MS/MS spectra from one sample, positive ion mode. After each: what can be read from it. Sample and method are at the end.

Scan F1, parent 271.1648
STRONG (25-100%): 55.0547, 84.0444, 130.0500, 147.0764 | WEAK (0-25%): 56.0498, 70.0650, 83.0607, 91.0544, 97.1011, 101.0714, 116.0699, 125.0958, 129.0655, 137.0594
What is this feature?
Lipid FA 8:1 amide of glutamine (C13H22N2O4, [M+H]+), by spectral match. Double-bond position and branching are not determined. Eluted at 4.5 min.
Assigned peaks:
- 147.0764 C5H11N2O3+
- 130.0500 C5H8NO3+
- 129.0655 C5H9N2O2+
- 125.0958 C8H13O+
- 101.0714 C4H9N2O+
- 97.1011 C7H13+
- 84.0444 C4H6NO+
- 83.0607 C4H7N2+
- 56.0498 C3H6N+
- 55.0547 C4H7+

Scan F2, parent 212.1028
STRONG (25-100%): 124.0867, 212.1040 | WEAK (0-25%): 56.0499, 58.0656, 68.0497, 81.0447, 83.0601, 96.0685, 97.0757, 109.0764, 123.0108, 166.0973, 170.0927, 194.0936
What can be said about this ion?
[M+H]+ of C9H13N3O3. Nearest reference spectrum N-Acetyl-3-methylhistidine, CC(=O)NC(Cc1cncn1C)C(=O)O; the fit is partial, so an isomer is as likely. Eluted at 4.9 min.
Assigned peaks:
- 212.1040 precursor
- 170.0927 C7H12N3O2+
- 166.0973 C8H12N3O+
- 124.0867 C6H10N3+
- 109.0764 C6H9N2+
- 97.0757 C5H9N2+
- 83.0601 C4H7N2+

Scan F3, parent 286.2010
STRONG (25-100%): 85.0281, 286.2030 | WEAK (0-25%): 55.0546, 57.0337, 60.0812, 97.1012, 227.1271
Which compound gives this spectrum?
Lipid CAR 8:1 (C15H27NO4, [M+H]+), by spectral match. Eluted at 5.7 min.
Assigned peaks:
- 286.2030 precursor
- 227.1271 C12H19O4+
- 97.1012 C7H13+
- 85.0281 C4H5O2+
- 60.0812 C3H10N+
- 55.0546 C4H7+

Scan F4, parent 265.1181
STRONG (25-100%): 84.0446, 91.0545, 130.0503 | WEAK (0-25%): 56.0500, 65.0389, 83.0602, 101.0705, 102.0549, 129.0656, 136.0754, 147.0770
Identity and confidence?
Putatively Phenylacetylglutamine (C13H16N2O4, [M+H]+): NC(=O)CCC(NC(=O)Cc1ccccc1)C(=O)O. Eluted at 5.7 min.
Assigned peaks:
- 147.0770 C5H11N2O3+ (piece *NC(CCC(N)=O)C(=O)O)
- 136.0754 C8H10NO+ (piece *NC(=O)Cc1ccccc1)
- 130.0503 C5H8NO3+ (piece *C(CCC(N)=O)C(=O)O)
- 129.0656 C5H9N2O2+
- 102.0549 C4H8NO2+
- 101.0705 C4H9N2O+
- 91.0545 C7H7+ benzyl/tropylium
- 84.0446 C4H6NO+
- 83.0602 C4H7N2+
- 65.0389 C5H5+
- 56.0500 C3H6N+

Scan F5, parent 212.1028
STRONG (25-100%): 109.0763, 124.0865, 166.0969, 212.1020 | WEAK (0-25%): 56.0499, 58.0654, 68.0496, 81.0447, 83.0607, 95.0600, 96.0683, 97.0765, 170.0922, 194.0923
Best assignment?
C9H13N3O3, [M+H]+: N-Acetyl-3-methylhistidine or an isomer (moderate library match). CC(=O)NC(Cc1cncn1C)C(=O)O. Eluted at 5.2 min.
Assigned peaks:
- 212.1020 precursor
- 194.0923 C9H12N3O2+
- 170.0922 C7H12N3O2+
- 166.0969 C8H12N3O+
- 124.0865 C6H10N3+
- 109.0763 C6H9N2+
- 97.0765 C5H9N2+
- 95.0600 C5H7N2+
- 83.0607 C4H7N2+

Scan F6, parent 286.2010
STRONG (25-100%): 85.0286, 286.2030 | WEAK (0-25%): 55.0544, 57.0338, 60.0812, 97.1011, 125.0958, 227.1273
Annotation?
C15H27NO4, seen as [M+H]+: CAR 8:1. The chain is known only by its carbons and double bonds. Eluted at 4.9 min.
Assigned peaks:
- 286.2030 precursor
- 227.1273 C12H19O4+
- 125.0958 C8H13O+
- 97.1011 C7H13+
- 85.0286 C4H5O2+
- 60.0812 C3H10N+
- 55.0544 C4H7+

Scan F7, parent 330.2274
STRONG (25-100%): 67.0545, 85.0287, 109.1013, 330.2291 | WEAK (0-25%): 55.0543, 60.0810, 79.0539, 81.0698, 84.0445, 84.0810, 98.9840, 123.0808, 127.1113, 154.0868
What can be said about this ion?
Lipid: CAR 10:1;O (C17H31NO5, [M+H]+). Only the carbons, unsaturation and extra oxygens of the chain are known. Eluted at 4.8 min.
Assigned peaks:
- 330.2291 precursor
- 154.0868 C8H12NO2+
- 127.1113 C8H15O+
- 123.0808 C8H11O+
- 109.1013 C8H13+
- 85.0287 C4H5O2+
- 84.0810 C5H10N+
- 84.0445 C4H6NO+
- 81.0698 C6H9+
- 79.0539 C6H7+
- 67.0545 C5H7+
- 60.0810 C3H10N+
- 55.0543 C4H7+

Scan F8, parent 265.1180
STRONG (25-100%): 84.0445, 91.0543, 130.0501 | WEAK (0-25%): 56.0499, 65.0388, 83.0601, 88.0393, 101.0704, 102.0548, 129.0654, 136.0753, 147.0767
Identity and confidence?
Neutral formula C13H16N2O4 ([M+H]+); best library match Phenylacetylglutamine, SMILES NC(=O)CCC(NC(=O)Cc1ccccc1)C(=O)O. Eluted at 4.9 min.
Assigned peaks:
- 147.0767 C5H11N2O3+ (piece *NC(CCC(N)=O)C(=O)O)
- 136.0753 C8H10NO+ (piece *NC(=O)Cc1ccccc1)
- 130.0501 C5H8NO3+ (piece *C(CCC(N)=O)C(=O)O)
- 129.0654 C5H9N2O2+
- 102.0548 C4H8NO2+
- 101.0704 C4H9N2O+
- 91.0543 C7H7+ benzyl/tropylium
- 84.0445 C4H6NO+
- 83.0601 C4H7N2+
- 56.0499 C3H6N+

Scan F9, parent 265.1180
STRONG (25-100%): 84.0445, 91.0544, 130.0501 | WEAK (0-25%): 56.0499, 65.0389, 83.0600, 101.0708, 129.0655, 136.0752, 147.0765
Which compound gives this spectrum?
[M+H]+, C13H16N2O4, NC(=O)CCC(NC(=O)Cc1ccccc1)C(=O)O, Phenylacetylglutamine [level 2]. Eluted at 5.1 min.
Assigned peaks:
- 147.0765 C5H11N2O3+ (piece *NC(CCC(N)=O)C(=O)O)
- 136.0752 C8H10NO+ (piece *NC(=O)Cc1ccccc1)
- 130.0501 C5H8NO3+ (piece *C(CCC(N)=O)C(=O)O)
- 129.0655 C5H9N2O2+
- 101.0708 C4H9N2O+
- 91.0544 C7H7+ benzyl/tropylium
- 84.0445 C4H6NO+
- 83.0600 C4H7N2+
- 65.0389 C5H5+
- 56.0499 C3H6N+

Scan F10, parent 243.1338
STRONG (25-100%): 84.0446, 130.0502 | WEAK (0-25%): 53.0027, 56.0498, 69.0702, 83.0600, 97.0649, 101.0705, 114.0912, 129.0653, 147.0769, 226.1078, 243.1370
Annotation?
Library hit: C(N)(=O)CCC(NC(=O)C=CCCC)C(=O)O; C11H18N2O4; [M+H]+. Eluted at 5.3 min.
Assigned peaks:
- 226.1078 C11H16NO4+
- 147.0769 C5H11N2O3+ (piece *NC(CCC(N)=O)C(=O)O)
- 130.0502 C5H8NO3+ (piece *C(CCC(N)=O)C(=O)O)
- 129.0653 C5H9N2O2+
- 114.0912 C6H12NO+ (piece *NC(=O)C=CCCC)
- 101.0705 C4H9N2O+
- 97.0649 C6H9O+ (piece *C(=O)C=CCCC)
- 84.0446 C4H6NO+
- 83.0600 C4H7N2+
- 69.0702 C5H9+ (piece *C=CCCC)

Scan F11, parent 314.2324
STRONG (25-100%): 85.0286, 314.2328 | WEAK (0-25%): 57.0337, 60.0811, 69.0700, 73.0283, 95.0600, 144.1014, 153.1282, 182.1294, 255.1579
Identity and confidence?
CAR 10:1, C17H31NO4, [M+H]+; acylcarnitine by its class-specific fragments. Double-bond position and branching are not determined. Eluted at 4.5 min.
Assigned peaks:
- 314.2328 precursor
- 153.1282 C10H17O+
- 85.0286 C4H5O2+
- 60.0811 C3H10N+

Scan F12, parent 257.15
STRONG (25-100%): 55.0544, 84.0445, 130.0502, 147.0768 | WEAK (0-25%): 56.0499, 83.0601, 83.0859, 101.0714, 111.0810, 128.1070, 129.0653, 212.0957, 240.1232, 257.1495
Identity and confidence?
C12H20N2O4, [M+H]+, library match (level 2). SMILES C(=O)(O)C(CCC(N)=O)NC(=O)C=CCCCC A positional isomer or stereoisomer could give the same spectrum. Eluted at 4.7 min.
Assigned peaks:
- 257.1495 precursor
- 240.1232 C12H18NO4+
- 147.0768 C5H11N2O3+ (piece *NC(CCC(N)=O)C(=O)O)
- 130.0502 C5H8NO3+ (piece *C(CCC(N)=O)C(=O)O)
- 129.0653 C5H9N2O2+
- 128.1070 C7H14NO+ (piece *NC(=O)C=CCCCC)
- 111.0810 C7H11O+ (piece *C(=O)C=CCCCC)
- 101.0714 C4H9N2O+
- 84.0445 C4H6NO+
- 83.0859 C6H11+ (piece *C=CCCCC)
- 83.0601 C4H7N2+
- 55.0544 C4H7+

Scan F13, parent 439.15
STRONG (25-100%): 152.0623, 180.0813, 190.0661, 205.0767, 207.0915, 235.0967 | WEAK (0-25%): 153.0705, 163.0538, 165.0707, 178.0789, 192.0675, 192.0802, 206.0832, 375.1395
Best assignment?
Unassigned. Eluted at 4.0 min.

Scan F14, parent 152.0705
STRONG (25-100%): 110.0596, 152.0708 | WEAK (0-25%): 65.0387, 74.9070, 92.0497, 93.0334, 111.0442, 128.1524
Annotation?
[M+H]+, C8H9NO2, CC(=O)Nc1ccc(O)cc1, Acetaminophen [level 2] Alternative with the same formula: 2-Acetamidophenol (CC(=O)Nc1ccccc1O). Eluted at 2.8 min.
Assigned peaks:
- 152.0708 precursor
- 111.0442 C6H7O2+
- 110.0596 C6H8NO+
- 93.0334 C6H5O+
- 92.0497 C6H6N+
- 65.0387 C5H5+

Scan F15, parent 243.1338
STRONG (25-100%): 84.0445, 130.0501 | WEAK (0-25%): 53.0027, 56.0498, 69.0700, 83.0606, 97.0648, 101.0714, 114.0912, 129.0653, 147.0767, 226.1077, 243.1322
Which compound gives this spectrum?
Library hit: CCCC=CC(=O)NC(CCC(N)=O)C(=O)O; C11H18N2O4; [M+H]+. Eluted at 4.5 min.
Assigned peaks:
- 243.1322 precursor
- 226.1077 C11H16NO4+
- 147.0767 C5H11N2O3+ (piece *NC(CCC(N)=O)C(=O)O)
- 130.0501 C5H8NO3+ (piece *C(CCC(N)=O)C(=O)O)
- 129.0653 C5H9N2O2+
- 114.0912 C6H12NO+ (piece *NC(=O)C=CCCC)
- 101.0714 C4H9N2O+
- 97.0648 C6H9O+ (piece *C(=O)C=CCCC)
- 84.0445 C4H6NO+
- 83.0606 C4H7N2+
- 69.0700 C5H9+ (piece *C=CCCC)

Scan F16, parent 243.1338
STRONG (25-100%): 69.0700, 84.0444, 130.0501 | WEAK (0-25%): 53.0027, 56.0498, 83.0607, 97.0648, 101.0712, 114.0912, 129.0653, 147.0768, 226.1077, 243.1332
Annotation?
[M+H]+ of C11H18N2O4; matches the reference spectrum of CCCC=CC(=O)NC(CCC(N)=O)C(=O)O. Eluted at 5.1 min.
Assigned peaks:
- 243.1332 precursor
- 226.1077 C11H16NO4+
- 147.0768 C5H11N2O3+ (piece *NC(CCC(N)=O)C(=O)O)
- 130.0501 C5H8NO3+ (piece *C(CCC(N)=O)C(=O)O)
- 129.0653 C5H9N2O2+
- 114.0912 C6H12NO+ (piece *NC(=O)C=CCCC)
- 101.0712 C4H9N2O+
- 97.0648 C6H9O+ (piece *C(=O)C=CCCC)
- 84.0444 C4H6NO+
- 83.0607 C4H7N2+
- 69.0700 C5H9+ (piece *C=CCCC)

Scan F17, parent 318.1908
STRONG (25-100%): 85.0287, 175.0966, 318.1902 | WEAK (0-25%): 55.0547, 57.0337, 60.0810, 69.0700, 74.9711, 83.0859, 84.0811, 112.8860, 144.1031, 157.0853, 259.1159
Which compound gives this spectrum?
Lipid: CAR 8:1;O2 (C15H27NO6, [M+H]+). Only the carbons, unsaturation and extra oxygens of the chain are known. Eluted at 5.7 min.
Assigned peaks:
- 318.1902 precursor
- 175.0966 C8H15O4+
- 157.0853 C8H13O3+
- 85.0287 C4H5O2+
- 83.0859 C6H11+
- 60.0810 C3H10N+
- 55.0547 C4H7+

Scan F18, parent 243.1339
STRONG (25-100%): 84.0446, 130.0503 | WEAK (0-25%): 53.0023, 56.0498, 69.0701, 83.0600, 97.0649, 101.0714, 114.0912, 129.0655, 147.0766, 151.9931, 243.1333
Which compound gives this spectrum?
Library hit: C(=O)(C=CCCC)NC(CCC(N)=O)C(=O)O; C11H18N2O4; [M+H]+. No standard was run, so an isomer is possible. Eluted at 5.6 min.
Assigned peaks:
- 243.1333 precursor
- 147.0766 C5H11N2O3+ (piece *NC(CCC(N)=O)C(=O)O)
- 130.0503 C5H8NO3+ (piece *C(CCC(N)=O)C(=O)O)
- 129.0655 C5H9N2O2+
- 114.0912 C6H12NO+ (piece *NC(=O)C=CCCC)
- 101.0714 C4H9N2O+
- 97.0649 C6H9O+ (piece *C(=O)C=CCCC)
- 84.0446 C4H6NO+
- 83.0600 C4H7N2+
- 69.0701 C5H9+ (piece *C=CCCC)

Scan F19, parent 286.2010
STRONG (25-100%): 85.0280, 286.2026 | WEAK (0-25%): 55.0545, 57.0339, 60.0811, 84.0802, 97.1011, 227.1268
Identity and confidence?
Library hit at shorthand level: CAR 8:1 | C15H27NO4 | [M+H]+. Eluted at 5.1 min.
Assigned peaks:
- 286.2026 precursor
- 227.1268 C12H19O4+
- 97.1011 C7H13+
- 85.0280 C4H5O2+
- 60.0811 C3H10N+
- 55.0545 C4H7+

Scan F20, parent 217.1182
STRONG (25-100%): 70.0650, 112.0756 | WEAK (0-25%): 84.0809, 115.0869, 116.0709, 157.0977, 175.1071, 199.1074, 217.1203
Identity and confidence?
Neutral formula C9H16N2O4 ([M+H]+); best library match 2,5-Bis(acetylamino)pentanoic acid, SMILES OC(=O)C(CCCNC(C)=O)NC(C)=O. Eluted at 5.5 min.
Assigned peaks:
- 217.1203 precursor
- 199.1074 C9H15N2O3+
- 175.1071 C7H15N2O3+
- 157.0977 C7H13N2O2+
- 116.0709 C5H10NO2+
- 115.0869 C5H11N2O+
- 112.0756 C6H10NO+
- 84.0809 C5H10N+
- 70.0650 C4H8N+

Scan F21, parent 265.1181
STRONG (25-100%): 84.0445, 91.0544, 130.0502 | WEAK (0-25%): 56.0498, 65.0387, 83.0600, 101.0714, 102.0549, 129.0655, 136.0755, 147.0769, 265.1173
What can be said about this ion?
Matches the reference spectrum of Phenylacetylglutamine. Formula C13H16N2O4, ion [M+H]+, structure NC(=O)CCC(NC(=O)Cc1ccccc1)C(=O)O. Eluted at 4.3 min.
Assigned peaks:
- 265.1173 precursor
- 147.0769 C5H11N2O3+ (piece *NC(CCC(N)=O)C(=O)O)
- 136.0755 C8H10NO+ (piece *NC(=O)Cc1ccccc1)
- 130.0502 C5H8NO3+ (piece *C(CCC(N)=O)C(=O)O)
- 129.0655 C5H9N2O2+
- 102.0549 C4H8NO2+
- 101.0714 C4H9N2O+
- 91.0544 C7H7+ benzyl/tropylium
- 84.0445 C4H6NO+
- 83.0600 C4H7N2+
- 56.0498 C3H6N+

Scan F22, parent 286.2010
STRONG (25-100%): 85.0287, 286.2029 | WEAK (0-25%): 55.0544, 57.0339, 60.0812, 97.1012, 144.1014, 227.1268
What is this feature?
CAR 8:1, C15H27NO4, [M+H]+ (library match). Eluted at 4.6 min.
Assigned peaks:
- 286.2029 precursor
- 227.1268 C12H19O4+
- 144.1014 C7H14NO2+
- 97.1012 C7H13+
- 85.0287 C4H5O2+
- 60.0812 C3H10N+
- 55.0544 C4H7+

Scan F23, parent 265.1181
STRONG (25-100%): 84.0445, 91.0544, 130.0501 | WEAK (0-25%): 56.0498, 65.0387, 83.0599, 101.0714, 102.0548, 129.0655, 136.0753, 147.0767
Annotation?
Phenylacetylglutamine, C13H16N2O4, [M+H]+, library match (level 2). SMILES NC(=O)CCC(NC(=O)Cc1ccccc1)C(=O)O. Eluted at 5.4 min.
Assigned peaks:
- 147.0767 C5H11N2O3+ (piece *NC(CCC(N)=O)C(=O)O)
- 136.0753 C8H10NO+ (piece *NC(=O)Cc1ccccc1)
- 130.0501 C5H8NO3+ (piece *C(CCC(N)=O)C(=O)O)
- 129.0655 C5H9N2O2+
- 102.0548 C4H8NO2+
- 101.0714 C4H9N2O+
- 91.0544 C7H7+ benzyl/tropylium
- 84.0445 C4H6NO+
- 83.0599 C4H7N2+
- 65.0387 C5H5+
- 56.0498 C3H6N+

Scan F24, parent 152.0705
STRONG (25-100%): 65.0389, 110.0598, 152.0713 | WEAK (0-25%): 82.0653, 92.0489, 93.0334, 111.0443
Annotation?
Neutral formula C8H9NO2 ([M+H]+); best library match 2-Acetamidophenol, SMILES CC(=O)Nc1ccccc1O. The spectrum does not separate it from Acetaminophen (CC(=O)Nc1ccc(O)cc1). Eluted at 0.7 min.
Assigned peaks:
- 152.0713 precursor
- 111.0443 C6H7O2+
- 110.0598 C6H8NO+
- 93.0334 C6H5O+
- 92.0489 C6H6N+
- 82.0653 C5H8N+
- 65.0389 C5H5+

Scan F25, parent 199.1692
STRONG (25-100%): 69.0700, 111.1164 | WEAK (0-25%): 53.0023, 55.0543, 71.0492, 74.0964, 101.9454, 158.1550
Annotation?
Not annotated. Eluted at 2.7 min.

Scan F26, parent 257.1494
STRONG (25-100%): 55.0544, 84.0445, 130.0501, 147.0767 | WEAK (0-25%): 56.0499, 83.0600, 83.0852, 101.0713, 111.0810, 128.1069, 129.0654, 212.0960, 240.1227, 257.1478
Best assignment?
Level 2: C12H20N2O4 | [M+H]+ | CCCCC=CC(=O)NC(CCC(N)=O)C(=O)O Isomers are not excluded. Eluted at 4.4 min.
Assigned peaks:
- 257.1478 precursor
- 240.1227 C12H18NO4+
- 147.0767 C5H11N2O3+ (piece *NC(CCC(N)=O)C(=O)O)
- 130.0501 C5H8NO3+ (piece *C(CCC(N)=O)C(=O)O)
- 129.0654 C5H9N2O2+
- 128.1069 C7H14NO+ (piece *NC(=O)C=CCCCC)
- 111.0810 C7H11O+ (piece *C(=O)C=CCCCC)
- 101.0713 C4H9N2O+
- 84.0445 C4H6NO+
- 83.0852 C6H11+ (piece *C=CCCCC)
- 83.0600 C4H7N2+
- 55.0544 C4H7+

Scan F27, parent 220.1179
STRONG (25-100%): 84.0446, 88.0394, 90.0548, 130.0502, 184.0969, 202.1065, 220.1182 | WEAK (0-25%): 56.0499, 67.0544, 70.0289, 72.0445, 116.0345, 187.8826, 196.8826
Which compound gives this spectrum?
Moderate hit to pantothenic acid, CC(C)(CO)C(O)C(=O)NCCC(=O)O; C9H17NO5 as [M+H]+. The formula is firmer than the structure. Eluted at 5.6 min.
Assigned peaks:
- 220.1182 precursor
- 202.1065 C9H16NO4+
- 184.0969 C9H14NO3+
- 116.0345 C4H6NO3+
- 90.0548 C3H8NO2+
- 72.0445 C3H6NO+
- 70.0289 C3H4NO+
- 67.0544 C5H7+

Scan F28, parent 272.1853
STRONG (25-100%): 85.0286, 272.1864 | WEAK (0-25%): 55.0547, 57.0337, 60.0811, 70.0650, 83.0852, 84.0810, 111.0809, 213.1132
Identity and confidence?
[M+H]+ of CAR 7:1, C14H25NO4 (rule-based lipid annotation). Eluted at 4.7 min.
Assigned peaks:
- 272.1864 precursor
- 85.0286 C4H5O2+
- 83.0852 C6H11+
- 60.0811 C3H10N+
- 55.0547 C4H7+

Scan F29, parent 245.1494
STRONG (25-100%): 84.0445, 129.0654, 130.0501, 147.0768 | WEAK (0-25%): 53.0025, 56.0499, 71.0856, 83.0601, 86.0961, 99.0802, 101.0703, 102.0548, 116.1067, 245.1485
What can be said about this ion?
[M+H]+ of C11H20N2O4; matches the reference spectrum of CCCCCC(=O)NC(CCC(N)=O)C(=O)O. Stereochemistry is not determined. Eluted at 4.2 min.
Assigned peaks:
- 245.1485 precursor
- 147.0768 C5H11N2O3+ (piece *NC(CCC(N)=O)C(=O)O)
- 130.0501 C5H8NO3+ (piece *C(CCC(N)=O)C(=O)O)
- 129.0654 C5H9N2O2+
- 116.1067 C6H14NO+ (piece *NC(=O)CCCCC)
- 102.0548 C4H8NO2+
- 101.0703 C4H9N2O+
- 99.0802 C6H11O+ (piece *C(=O)CCCCC)
- 84.0445 C4H6NO+
- 83.0601 C4H7N2+
- 71.0856 C5H11+ (piece *CCCCC)

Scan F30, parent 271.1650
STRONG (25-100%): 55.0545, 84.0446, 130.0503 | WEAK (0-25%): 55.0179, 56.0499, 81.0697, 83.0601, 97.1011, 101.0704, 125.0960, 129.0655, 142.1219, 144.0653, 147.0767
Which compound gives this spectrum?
[M+H]+ of FA 8:1 amide of glutamine, C13H22N2O4; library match, given at the level the spectrum supports. The chain is known only by its carbons and double bonds. Eluted at 3.9 min.
Assigned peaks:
- 147.0767 C5H11N2O3+
- 142.1219 C8H16NO+
- 130.0503 C5H8NO3+
- 129.0655 C5H9N2O2+
- 125.0960 C8H13O+
- 101.0704 C4H9N2O+
- 97.1011 C7H13+
- 84.0446 C4H6NO+
- 83.0601 C4H7N2+
- 81.0697 C6H9+
- 56.0499 C3H6N+
- 55.0545 C4H7+
- 55.0179 C3H3O+

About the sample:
Organism: Homo sapiens
MS platform: Q Exactive
Preparation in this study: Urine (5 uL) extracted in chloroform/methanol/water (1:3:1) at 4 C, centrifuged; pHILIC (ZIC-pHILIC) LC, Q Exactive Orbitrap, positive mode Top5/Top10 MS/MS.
Run details: clinical group: resistant hypertension patients; material: urine; smoking: ExSmoker; extract: chloroform/methanol/water (1:3:1); method: pHILIC, Q Exactive, positive mode MS/MS
Study: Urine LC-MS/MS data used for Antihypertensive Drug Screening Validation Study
